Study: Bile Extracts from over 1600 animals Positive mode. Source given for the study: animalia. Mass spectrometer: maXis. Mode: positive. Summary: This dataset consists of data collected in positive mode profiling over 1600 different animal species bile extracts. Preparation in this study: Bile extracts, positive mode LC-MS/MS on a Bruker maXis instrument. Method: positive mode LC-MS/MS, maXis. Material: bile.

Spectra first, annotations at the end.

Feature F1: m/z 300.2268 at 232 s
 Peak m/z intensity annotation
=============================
 105.0683         2
 107.0759         2
 166.1239         3 C10H16NO+
 167.1279         2
 168.1364        35 C10H18NO+
 169.1336         3 C9H17N2O+
 172.1318         2
 194.1511         2
 195.1349         2
 198.1481         7 C11H20NO2+
 200.1063         1
 200.1631        65 C11H22NO2+
 201.1211         1
 201.1651        11
 239.1743         3 C13H23N2O2+ (C2H7NO lost)
 252.1574         2
 256.2061         2
 282.2161        23 C15H28N3O2+ (H2O lost)
 283.2212         3
 300.2264       100 C15H30N3O3+ precursor
Feature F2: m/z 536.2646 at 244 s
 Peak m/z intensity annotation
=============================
 138.0525         4
 148.0015       100
 149.0055         7
 159.1152         4
 190.1314         4
 247.0822         7 C10H15O7+
 317.1292         4
 376.2226         4
 388.1140         5
 393.2413        16
 394.2215         4
 394.2483         7
 411.2498        35
 412.2214         7
 412.2527        13
 417.2689         4
 430.2659         5
 484.2301         8 C22H39NNaO7S+ (C4H4 lost)
 500.1257         5
 500.2358        13
 501.2483         4
 502.2395         6
 502.2777         7 C26H41NNaO7+ (H2S lost)
 518.2438        25
 519.2518         6
 519.2759         7
 520.2974         4
 536.2691        10 C26H43NNaO7S+ precursor
Feature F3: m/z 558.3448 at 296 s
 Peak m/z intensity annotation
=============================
 126.0201        16
 133.0998         6 C10H13+
 145.1001        25 C11H13+
 159.1156        17 C12H15+
 161.1309         6 C12H17+
 173.1302        10
 185.1315         6 C14H17+
 187.1478         9 C14H19+
 199.1468        10 C15H19+
 201.1621         9 C15H21+
 213.1627        17 C16H21+
 215.1810         6
 225.1609         6
 227.1781        16 C17H23+
 241.1936        17 C18H25+
 250.1066        21 C13H16NO4+
 253.1927        24 C19H25+
 254.1993         6
 255.2099        12 C19H27+
 269.1869         9
 281.2225         9
 351.3033         6
 379.2974        54 C27H39O+
 380.2972        18
 410.2339         6
 504.3123       100 C29H46NO4S+ (3 H2O lost)
 505.3134        40
 506.3159         9
Feature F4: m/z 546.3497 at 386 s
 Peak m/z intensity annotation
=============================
 104.1040        29
 106.1031         3
 146.9800        35
 151.1110         3
 164.9867         4
 176.9942         4
 181.0629         3
 184.0720         8
 204.1654         3
 212.1820         3
 285.2751         2
 293.1747         3
 341.1385         3
 341.3035        21 C21H41O3+
 342.2917         3
 343.3026         3
 349.2327         6
 417.2522         2
 443.2627         2
 487.1148         5
 487.2785       100 C23H45NaO7P+ (C3H9N lost)
 488.2358         9
 488.2874        31
 489.2456         3
 489.2975         4
 543.3135         3
 544.4451         3
 546.3441        15
Feature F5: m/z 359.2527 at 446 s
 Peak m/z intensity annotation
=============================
 122.0991         3
 135.1162         4 C10H15+
 234.9877         4
 246.0432         4
 288.1873         3
 317.2085        32 C18H30NaO3+ (C3H6 lost)
 318.1955         8
 339.2825         6
 340.2728         3
 359.2540       100 C21H36NaO3+ precursor

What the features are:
F1 (300.2268): Formula only (level 4): C15H29N3O3, [M+H]+.
F2 (536.2646): Likely formula C26H43NO7S ([M+Na]+, ion C26H43NNaO7S+). Likely class: Steroids and steroid derivatives.
Chance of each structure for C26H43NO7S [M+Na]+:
- 7-oxo-taurodeoxycholate, CC(CCC(=O)NCCS(=O)(=O)O)C1CCC2C3C(=O)CC4CC(O)CCC4(C)C3CC(O)C12C: 0.10
- CC(CCC(=O)NCCS(=O)(=O)O)C1CCC2C3C(=O)C(O)C4CC(O)CCC4(C)C3CCC12C (in silico): 0.07
- not listed: 0.83
F3 (558.3448): Level 3: related to the [M+H]+ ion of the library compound, CC(CCC(=O)NCCS(=O)(=O)O)C1C(O)CC2C3C(O)CC4CC(O)CCC4(C)C3CCC21C, with +C3H6 (+42.0470 Da). That gives C29H51NO7S ([M+H]+). Treat the relationship as a lead only.
F4 (546.3497): [M+Na]+ of C26H54NO7P. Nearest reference: LPC 18:0; the fit is partial. Class: lysophosphatidylcholine.
F5 (359.2527): Ion formula C21H36NaO3+; adduct and structure open. Another ion of the same compound would help confirm this.
